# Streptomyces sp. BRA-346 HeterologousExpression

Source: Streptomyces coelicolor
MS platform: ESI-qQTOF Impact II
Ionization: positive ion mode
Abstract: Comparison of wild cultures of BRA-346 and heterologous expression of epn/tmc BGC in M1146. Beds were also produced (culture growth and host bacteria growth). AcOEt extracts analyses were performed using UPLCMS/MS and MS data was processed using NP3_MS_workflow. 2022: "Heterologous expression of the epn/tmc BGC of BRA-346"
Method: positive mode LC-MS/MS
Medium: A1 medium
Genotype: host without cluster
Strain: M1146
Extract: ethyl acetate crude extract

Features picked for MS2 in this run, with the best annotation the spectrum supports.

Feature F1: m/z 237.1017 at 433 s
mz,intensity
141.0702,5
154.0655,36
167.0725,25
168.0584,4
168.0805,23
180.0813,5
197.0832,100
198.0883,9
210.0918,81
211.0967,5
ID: Likely formula C15H12N2O ([M+H]+, ion C15H13N2O+).
Peaks:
  210.0918: C14H12NO+ loss of HCN
  197.0832: C13H11NO+•
  180.0813: C13H10N+ loss of C2H3NO
  168.0805: C12H10N+ loss of C3H3NO
  167.0725: C12H9N+•
  154.0655: C11H8N+ loss of C4H5NO
  141.0702: C11H9+ loss of C4H4N2O
Ranked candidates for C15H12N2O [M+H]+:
  2-(3-methoxycarbazol-9-yl)acetonitrile, COc1ccc2c(c1)c1ccccc1n2CC#N: 7%
  COc1ccc2c3ccccc3n(CC#N)c2c1 (in silico): 3%
  something else: 90%

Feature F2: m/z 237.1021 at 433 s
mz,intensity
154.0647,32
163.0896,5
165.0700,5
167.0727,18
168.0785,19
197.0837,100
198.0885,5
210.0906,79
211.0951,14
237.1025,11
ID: Likely formula C15H12N2O ([M+H]+, ion C15H13N2O+).
Peaks:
  237.1025: C15H13N2O+ (precursor)
  210.0906: C14H12NO+ loss of HCN
  197.0837: C13H11NO+•
  167.0727: C12H9N+•
  165.0700: C13H9+ loss of C2H4N2O
  154.0647: C11H8N+ loss of C4H5NO
Ranked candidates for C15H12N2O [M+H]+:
  2-(3-methoxycarbazol-9-yl)acetonitrile, COc1ccc2c(c1)c1ccccc1n2CC#N: 7%
  COc1ccc2c3ccccc3n(CC#N)c2c1 (in silico): 3%
  something else: 90%

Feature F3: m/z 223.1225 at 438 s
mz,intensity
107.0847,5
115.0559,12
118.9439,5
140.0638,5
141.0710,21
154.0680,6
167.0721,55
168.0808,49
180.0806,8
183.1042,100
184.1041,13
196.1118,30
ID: Likely formula C15H14N2 ([M+H]+, ion C15H15N2+).
Peaks:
  196.1118: C14H14N+ loss of HCN
  183.1042: C13H13N+•
  180.0806: C13H10N+ loss of C2H5N
  168.0808: C12H10N+ loss of C3H5N
  167.0721: C12H9N+•
  107.0847: C8H11+

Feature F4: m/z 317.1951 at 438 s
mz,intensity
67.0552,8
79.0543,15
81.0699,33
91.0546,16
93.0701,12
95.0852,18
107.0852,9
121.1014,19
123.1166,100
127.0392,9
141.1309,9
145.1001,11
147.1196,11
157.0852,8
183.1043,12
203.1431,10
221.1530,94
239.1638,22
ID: Likely formula C16H28O6 ([M+H]+, ion C16H29O6+).
Peaks:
  239.1638: C14H23O3+ loss of C2H6O3
  221.1530: C14H21O2+ loss of C2H8O4
  203.1431: C14H19O+
  157.0852: C8H13O3+
  127.0392: C6H7O3+
  123.1166: C9H15+
  121.1014: C9H13+
  107.0852: C8H11+
  95.0852: C7H11+
  93.0701: C7H9+
  91.0546: C7H7+
  81.0699: C6H9+
  79.0543: C6H7+
  67.0552: C5H7+

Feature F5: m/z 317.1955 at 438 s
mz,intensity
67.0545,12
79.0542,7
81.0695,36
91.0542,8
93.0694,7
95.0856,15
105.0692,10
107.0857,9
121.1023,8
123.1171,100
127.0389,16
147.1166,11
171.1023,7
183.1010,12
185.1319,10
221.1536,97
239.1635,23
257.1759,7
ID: Likely formula C16H28O6 ([M+H]+, ion C16H29O6+).
Peaks:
  239.1635: C14H23O3+ loss of C2H6O3
  221.1536: C14H21O2+ loss of C2H8O4
  185.1319: C14H17+
  183.1010: C10H15O3+
  171.1023: C9H15O3+
  147.1166: C11H15+
  127.0389: C6H7O3+
  123.1171: C9H15+
  107.0857: C8H11+
  105.0692: C8H9+
  95.0856: C7H11+
  93.0694: C7H9+
  91.0542: C7H7+
  81.0695: C6H9+
  79.0542: C6H7+
  67.0545: C5H7+

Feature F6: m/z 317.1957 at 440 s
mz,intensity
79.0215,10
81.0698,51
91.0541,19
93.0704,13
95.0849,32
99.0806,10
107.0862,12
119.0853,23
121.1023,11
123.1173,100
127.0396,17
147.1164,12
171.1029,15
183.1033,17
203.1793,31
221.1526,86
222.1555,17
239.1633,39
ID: Likely formula C16H28O6 ([M+H]+, ion C16H29O6+).
Peaks:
  239.1633: C14H23O3+ loss of C2H6O3
  203.1793: C15H23+
  147.1164: C11H15+
  127.0396: C6H7O3+
  123.1173: C9H15+
  119.0853: C9H11+
  107.0862: C8H11+
  99.0806: C6H11O+
  95.0849: C7H11+
  93.0704: C7H9+
  91.0541: C7H7+
  81.0698: C6H9+

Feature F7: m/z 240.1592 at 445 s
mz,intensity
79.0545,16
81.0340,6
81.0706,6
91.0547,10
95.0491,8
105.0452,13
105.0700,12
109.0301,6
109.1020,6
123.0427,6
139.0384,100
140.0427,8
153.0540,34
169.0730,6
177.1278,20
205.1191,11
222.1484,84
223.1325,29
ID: The ion is C13H22NO3+.
Peaks:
  223.1325: C13H19O3+ loss of NH3
  222.1484: C13H20NO2+ loss of H2O
  177.1278: C12H17O+ loss of CH5NO2
  153.0540: C8H9O3+ loss of C5H13N
  139.0384: C7H7O3+
  109.1020: C8H13+
  105.0700: C8H9+
  95.0491: C6H7O+
  91.0547: C7H7+
  81.0706: C6H9+
  81.0340: C5H5O+
  79.0545: C6H7+

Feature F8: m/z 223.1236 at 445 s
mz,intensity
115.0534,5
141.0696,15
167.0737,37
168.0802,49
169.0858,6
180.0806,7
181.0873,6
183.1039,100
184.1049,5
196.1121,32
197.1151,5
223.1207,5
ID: Likely formula C15H14N2 ([M+H]+, ion C15H15N2+).
Peaks:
  223.1207: C15H15N2+ (precursor)
  196.1121: C14H14N+ loss of HCN
  183.1039: C13H13N+•
  180.0806: C13H10N+ loss of C2H5N
  168.0802: C12H10N+ loss of C3H5N
  167.0737: C12H9N+•
  141.0696: C11H9+ loss of C4H6N2
  115.0534: C9H7+

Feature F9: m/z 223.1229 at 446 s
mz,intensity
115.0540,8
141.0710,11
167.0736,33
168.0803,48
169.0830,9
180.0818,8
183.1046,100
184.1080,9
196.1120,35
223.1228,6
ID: Likely formula C15H14N2 ([M+H]+, ion C15H15N2+).
Peaks:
  223.1228: C15H15N2+ (precursor)
  196.1120: C14H14N+ loss of HCN
  183.1046: C13H13N+•
  168.0803: C12H10N+ loss of C3H5N
  167.0736: C12H9N+•
  115.0540: C9H7+

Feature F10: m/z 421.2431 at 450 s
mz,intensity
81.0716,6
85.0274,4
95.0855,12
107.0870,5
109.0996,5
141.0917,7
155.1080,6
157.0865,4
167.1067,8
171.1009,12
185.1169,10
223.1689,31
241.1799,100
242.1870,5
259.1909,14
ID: Likely formula C20H36O9 ([M+H]+, ion C20H37O9+).
Peaks:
  259.1909: C14H27O4+
  241.1799: C14H25O3+
  223.1689: C14H23O2+
  185.1169: C10H17O3+
  171.1009: C9H15O3+
  167.1067: C10H15O2+
  157.0865: C8H13O3+
  141.0917: C8H13O2+
  95.0855: C7H11+
  85.0274: C4H5O2+

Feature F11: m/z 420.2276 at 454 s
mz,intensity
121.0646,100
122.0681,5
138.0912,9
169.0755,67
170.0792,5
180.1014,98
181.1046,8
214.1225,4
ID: C25H30N3O3+ fits the precursor and fragments; [M+H]+ of C25H29N3O3. Structure not assigned.
Peaks:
  214.1225: C14H16NO+
  180.1014: C10H14NO2+
  169.0755: C11H9N2+
  138.0912: C8H12NO+
  121.0646: C8H9O+

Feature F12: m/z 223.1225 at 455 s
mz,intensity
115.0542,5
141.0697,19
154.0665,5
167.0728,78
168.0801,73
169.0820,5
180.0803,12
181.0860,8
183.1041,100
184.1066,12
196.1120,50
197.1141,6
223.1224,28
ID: Likely formula C15H14N2 ([M+H]+, ion C15H15N2+).
Peaks:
  223.1224: C15H15N2+ (precursor)
  196.1120: C14H14N+ loss of HCN
  183.1041: C13H13N+•
  180.0803: C13H10N+ loss of C2H5N
  168.0801: C12H10N+ loss of C3H5N
  167.0728: C12H9N+•
  141.0697: C11H9+ loss of C4H6N2
  115.0542: C9H7+

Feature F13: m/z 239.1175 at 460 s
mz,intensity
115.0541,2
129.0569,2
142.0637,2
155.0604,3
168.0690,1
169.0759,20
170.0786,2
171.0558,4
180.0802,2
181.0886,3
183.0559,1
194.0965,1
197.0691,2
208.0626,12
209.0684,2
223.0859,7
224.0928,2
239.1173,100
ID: Likely formula C15H14N2O ([M+H]+, ion C15H15N2O+).
Peaks:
  239.1173: C15H15N2O+ (precursor)
  223.0859: C14H11N2O+ loss of CH4
  194.0965: C14H12N+ loss of CH3NO
  183.0559: C11H7N2O+ loss of C4H8
  181.0886: C13H11N+•
  180.0802: C13H10N+ loss of C2H5NO
  171.0558: C10H7N2O+ loss of C5H8
  169.0759: C11H9N2+ loss of C4H6O
  155.0604: C10H7N2+ loss of C5H8O
  129.0569: C9H7N+•
  115.0541: C9H7+

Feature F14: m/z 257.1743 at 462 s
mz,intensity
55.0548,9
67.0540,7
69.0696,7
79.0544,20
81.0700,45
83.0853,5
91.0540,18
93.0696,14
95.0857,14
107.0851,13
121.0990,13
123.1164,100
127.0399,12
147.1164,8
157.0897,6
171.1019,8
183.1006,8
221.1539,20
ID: The ion is C14H25O4+.
Peaks:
  221.1539: C14H21O2+ loss of 2 H2O
  183.1006: C10H15O3+ loss of C4H10O
  171.1019: C9H15O3+ loss of C5H10O
  147.1164: C11H15+
  127.0399: C6H7O3+
  123.1164: C9H15+
  107.0851: C8H11+
  95.0857: C7H11+
  93.0696: C7H9+
  91.0540: C7H7+
  83.0853: C6H11+
  81.0700: C6H9+
  79.0544: C6H7+
  69.0696: C5H9+
  67.0540: C5H7+
  55.0548: C4H7+

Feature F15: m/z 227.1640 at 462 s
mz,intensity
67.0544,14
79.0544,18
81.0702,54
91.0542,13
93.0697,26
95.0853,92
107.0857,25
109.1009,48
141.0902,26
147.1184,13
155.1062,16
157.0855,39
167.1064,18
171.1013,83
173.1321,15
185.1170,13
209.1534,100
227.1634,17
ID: The ion is C13H23O3+.
Peaks:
  227.1634: C13H23O3+ (precursor)
  209.1534: C13H21O2+ loss of H2O
  185.1170: C10H17O3+ loss of C3H6
  173.1321: C13H17+ loss of 3 H2O
  171.1013: C9H15O3+ loss of C4H8
  167.1064: C10H15O2+ loss of C3H8O
  157.0855: C8H13O3+ loss of C5H10
  155.1062: C9H15O2+ loss of C4H8O
  141.0902: C8H13O2+ loss of C5H10O
  109.1009: C8H13+
  107.0857: C8H11+
  95.0853: C7H11+
  93.0697: C7H9+
  91.0542: C7H7+
  81.0702: C6H9+
  79.0544: C6H7+
  67.0544: C5H7+

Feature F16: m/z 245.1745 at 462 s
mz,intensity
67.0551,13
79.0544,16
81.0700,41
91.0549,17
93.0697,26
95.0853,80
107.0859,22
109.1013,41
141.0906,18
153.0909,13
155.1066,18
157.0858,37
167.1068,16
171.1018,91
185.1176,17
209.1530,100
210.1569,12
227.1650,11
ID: The ion is C13H25O4+.
Peaks:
  227.1650: C13H23O3+ loss of H2O
  209.1530: C13H21O2+ loss of 2 H2O
  185.1176: C10H17O3+ loss of C3H8O
  171.1018: C9H15O3+ loss of C4H10O
  167.1068: C10H15O2+ loss of C3H10O2
  157.0858: C8H13O3+ loss of C5H12O
  155.1066: C9H15O2+ loss of C4H10O2
  141.0906: C8H13O2+
  109.1013: C8H13+
  107.0859: C8H11+
  95.0853: C7H11+
  93.0697: C7H9+
  91.0549: C7H7+
  81.0700: C6H9+
  79.0544: C6H7+
  67.0551: C5H7+

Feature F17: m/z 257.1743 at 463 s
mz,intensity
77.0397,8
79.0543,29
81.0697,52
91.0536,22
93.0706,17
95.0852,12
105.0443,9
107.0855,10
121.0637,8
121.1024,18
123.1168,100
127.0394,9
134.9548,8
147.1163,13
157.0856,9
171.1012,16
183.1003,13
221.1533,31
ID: Likely formula C14H24O4 ([M+H]+, ion C14H25O4+).
Peaks:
  221.1533: C14H21O2+ loss of 2 H2O
  171.1012: C9H15O3+ loss of C5H10O
  157.0856: C8H13O3+
  147.1163: C11H15+
  127.0394: C6H7O3+
  123.1168: C9H15+
  107.0855: C8H11+
  95.0852: C7H11+
  93.0706: C7H9+
  91.0536: C7H7+
  81.0697: C6H9+
  79.0543: C6H7+

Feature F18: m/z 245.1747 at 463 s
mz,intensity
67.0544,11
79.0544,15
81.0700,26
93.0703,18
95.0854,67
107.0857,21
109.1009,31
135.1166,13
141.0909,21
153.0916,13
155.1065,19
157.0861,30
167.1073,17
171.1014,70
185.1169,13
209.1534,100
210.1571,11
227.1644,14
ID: The ion is C13H25O4+.
Peaks:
  227.1644: C13H23O3+ loss of H2O
  209.1534: C13H21O2+ loss of 2 H2O
  185.1169: C10H17O3+ loss of C3H8O
  171.1014: C9H15O3+ loss of C4H10O
  167.1073: C10H15O2+ loss of C3H10O2
  157.0861: C8H13O3+ loss of C5H12O
  155.1065: C9H15O2+ loss of C4H10O2
  141.0909: C8H13O2+
  135.1166: C10H15+
  109.1009: C8H13+
  107.0857: C8H11+
  95.0854: C7H11+
  93.0703: C7H9+
  81.0700: C6H9+
  79.0544: C6H7+
  67.0544: C5H7+

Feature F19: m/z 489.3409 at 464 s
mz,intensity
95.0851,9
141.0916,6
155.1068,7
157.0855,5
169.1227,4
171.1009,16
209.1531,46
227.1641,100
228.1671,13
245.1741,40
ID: The ion is C26H49O8+.
Peaks:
  245.1741: C13H25O4+
  227.1641: C13H23O3+
  209.1531: C13H21O2+
  171.1009: C9H15O3+
  169.1227: C10H17O2+
  157.0855: C8H13O3+
  155.1068: C9H15O2+
  141.0916: C8H13O2+
  95.0851: C7H11+

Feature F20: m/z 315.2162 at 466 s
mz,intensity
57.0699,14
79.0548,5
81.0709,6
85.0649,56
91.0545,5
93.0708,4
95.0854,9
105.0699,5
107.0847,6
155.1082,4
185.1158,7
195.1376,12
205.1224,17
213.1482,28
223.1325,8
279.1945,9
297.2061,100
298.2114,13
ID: Likely formula C17H30O5 ([M+H]+, ion C17H31O5+).
Peaks:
  297.2061: C17H29O4+ loss of H2O
  279.1945: C17H27O3+ loss of 2 H2O
  213.1482: C12H21O3+
  195.1376: C12H19O2+
  107.0847: C8H11+
  105.0699: C8H9+
  95.0854: C7H11+
  93.0708: C7H9+
  91.0545: C7H7+
  85.0649: C5H9O+
  79.0548: C6H7+
  57.0699: C4H9+

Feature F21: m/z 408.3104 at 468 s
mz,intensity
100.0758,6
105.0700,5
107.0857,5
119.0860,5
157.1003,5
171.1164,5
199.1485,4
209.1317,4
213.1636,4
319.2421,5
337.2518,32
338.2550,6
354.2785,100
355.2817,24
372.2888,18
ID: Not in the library, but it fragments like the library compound (CC(CCC(=O)OCCN)C1CCC2C3C(O)CC4CC(O)CCC4(C)C3CC(O)C12C) offset by -44.0262 = -C2H4O. So [M+H]+ of C24H41NO4. The scaffold is a hypothesis.
Peaks:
  372.2888: C24H38NO2+ loss of 2 H2O
  354.2785: C24H36NO+ loss of 3 H2O
  337.2518: C24H33O+ loss of H9NO3
  319.2421: C24H31+ loss of H11NO4
  213.1636: C16H21+
  209.1317: C16H17+
  199.1485: C15H19+
  171.1164: C13H15+
  157.1003: C12H13+
  119.0860: C9H11+
  107.0857: C8H11+
  105.0700: C8H9+
  100.0758: C5H10NO+

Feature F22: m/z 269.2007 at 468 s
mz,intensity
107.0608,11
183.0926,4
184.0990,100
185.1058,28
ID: 6PPD, CC(C)CC(C)Nc1ccc(Nc2ccccc2)cc1; C18H24N2, [M+H]+. No standard was run.
Peaks:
  184.0990: C12H12N2+•
  183.0926: C12H11N2+ loss of C6H14
  107.0608: C6H7N2+
Ranked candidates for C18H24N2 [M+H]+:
  6PPD, CC(C)CC(C)Nc1ccc(Nc2ccccc2)cc1: 96%
  something else: 4%

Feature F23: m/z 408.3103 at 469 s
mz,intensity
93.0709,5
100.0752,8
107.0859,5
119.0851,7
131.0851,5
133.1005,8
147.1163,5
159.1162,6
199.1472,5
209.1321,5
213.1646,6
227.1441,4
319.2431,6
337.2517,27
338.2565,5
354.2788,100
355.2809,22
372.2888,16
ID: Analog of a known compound (CC(C)CNC(=O)CCC(C)C1CCC2C3C(O)CC4CC(O)CCC4(C)C3CC(O)C12C); mass difference -56.0626, -C4H8. Ion C24H42NO4+, neutral C24H41NO4. Treat the relationship as a lead only.
Peaks:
  372.2888: C24H38NO2+ loss of 2 H2O
  354.2788: C24H36NO+ loss of 3 H2O
  337.2517: C24H33O+ loss of H9NO3
  319.2431: C24H31+ loss of H11NO4
  213.1646: C16H21+
  209.1321: C16H17+
  199.1472: C15H19+
  159.1162: C12H15+
  147.1163: C11H15+
  133.1005: C10H13+
  131.0851: C10H11+
  119.0851: C9H11+
  107.0859: C8H11+
  100.0752: C5H10NO+

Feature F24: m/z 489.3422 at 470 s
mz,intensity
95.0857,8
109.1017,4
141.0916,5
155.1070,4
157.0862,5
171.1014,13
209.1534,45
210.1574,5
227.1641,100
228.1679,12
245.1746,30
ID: The ion is C26H49O8+.
Peaks:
  245.1746: C13H25O4+
  227.1641: C13H23O3+
  209.1534: C13H21O2+
  171.1014: C9H15O3+
  157.0862: C8H13O3+
  155.1070: C9H15O2+
  141.0916: C8H13O2+
  109.1017: C8H13+
  95.0857: C7H11+

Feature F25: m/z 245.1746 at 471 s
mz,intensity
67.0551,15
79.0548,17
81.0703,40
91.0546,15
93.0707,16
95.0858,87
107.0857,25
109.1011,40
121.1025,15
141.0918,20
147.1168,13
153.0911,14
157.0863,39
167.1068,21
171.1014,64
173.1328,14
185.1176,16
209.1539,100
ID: The ion is C13H25O4+.
Peaks:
  209.1539: C13H21O2+ loss of 2 H2O
  185.1176: C10H17O3+ loss of C3H8O
  173.1328: C13H17+ loss of H8O4
  171.1014: C9H15O3+ loss of C4H10O
  167.1068: C10H15O2+ loss of C3H10O2
  157.0863: C8H13O3+ loss of C5H12O
  147.1168: C11H15+ loss of C2H10O4
  141.0918: C8H13O2+
  109.1011: C8H13+
  107.0857: C8H11+
  95.0858: C7H11+
  93.0707: C7H9+
  91.0546: C7H7+
  81.0703: C6H9+
  79.0548: C6H7+
  67.0551: C5H7+

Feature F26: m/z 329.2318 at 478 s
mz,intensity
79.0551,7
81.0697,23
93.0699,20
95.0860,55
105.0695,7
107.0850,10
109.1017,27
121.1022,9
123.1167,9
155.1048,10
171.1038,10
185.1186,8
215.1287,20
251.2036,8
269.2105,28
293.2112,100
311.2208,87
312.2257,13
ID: Likely formula C18H32O5 ([M+H]+, ion C18H33O5+).
Peaks:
  311.2208: C18H31O4+ loss of H2O
  293.2112: C18H29O3+ loss of 2 H2O
  269.2105: C16H29O3+ loss of C2H4O2
  215.1287: C11H19O4+
  123.1167: C9H15+
  109.1017: C8H13+
  107.0850: C8H11+
  105.0695: C8H9+
  95.0860: C7H11+
  93.0699: C7H9+
  81.0697: C6H9+
  79.0551: C6H7+

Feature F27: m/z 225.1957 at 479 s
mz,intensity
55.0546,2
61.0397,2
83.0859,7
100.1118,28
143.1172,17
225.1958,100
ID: Dicyclohexylurea, O=C(NC1CCCCC1)NC1CCCCC1; C13H24N2O, [M+H]+. No standard was run.
Peaks:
  225.1958: C13H25N2O+ (precursor)
  143.1172: C7H15N2O+ from *NC(=O)NC1CCCCC1
  100.1118: C6H14N+ from *NC1CCCCC1
  83.0859: C6H11+ from *C1CCCCC1
  55.0546: C4H7+
Ranked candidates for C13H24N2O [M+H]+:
  Dicyclohexylurea, O=C(NC1CCCCC1)NC1CCCCC1: 98%
  something else: 2%

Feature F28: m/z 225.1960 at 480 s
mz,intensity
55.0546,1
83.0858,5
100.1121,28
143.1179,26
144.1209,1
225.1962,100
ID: Dicyclohexylurea, O=C(NC1CCCCC1)NC1CCCCC1; C13H24N2O, [M+H]+. No standard was run. Likely class: Organic carbonic acids and derivatives.
Peaks:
  225.1962: C13H25N2O+ (precursor)
  143.1179: C7H15N2O+ from *NC(=O)NC1CCCCC1
  100.1121: C6H14N+ from *NC1CCCCC1
  83.0858: C6H11+ from *C1CCCCC1
  55.0546: C4H7+
Ranked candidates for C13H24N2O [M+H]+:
  Dicyclohexylurea, O=C(NC1CCCCC1)NC1CCCCC1: 96%
  something else: 4%

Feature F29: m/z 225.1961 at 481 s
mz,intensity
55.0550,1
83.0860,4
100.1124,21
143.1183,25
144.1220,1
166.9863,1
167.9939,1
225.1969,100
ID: Dicyclohexylurea, O=C(NC1CCCCC1)NC1CCCCC1; C13H24N2O, [M+H]+. No standard was run.
Peaks:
  225.1969: C13H25N2O+ (precursor)
  143.1183: C7H15N2O+ from *NC(=O)NC1CCCCC1
  100.1124: C6H14N+ from *NC1CCCCC1
  83.0860: C6H11+ from *C1CCCCC1
  55.0550: C4H7+
Ranked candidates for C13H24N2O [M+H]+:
  Dicyclohexylurea, O=C(NC1CCCCC1)NC1CCCCC1: 95%
  something else: 5%
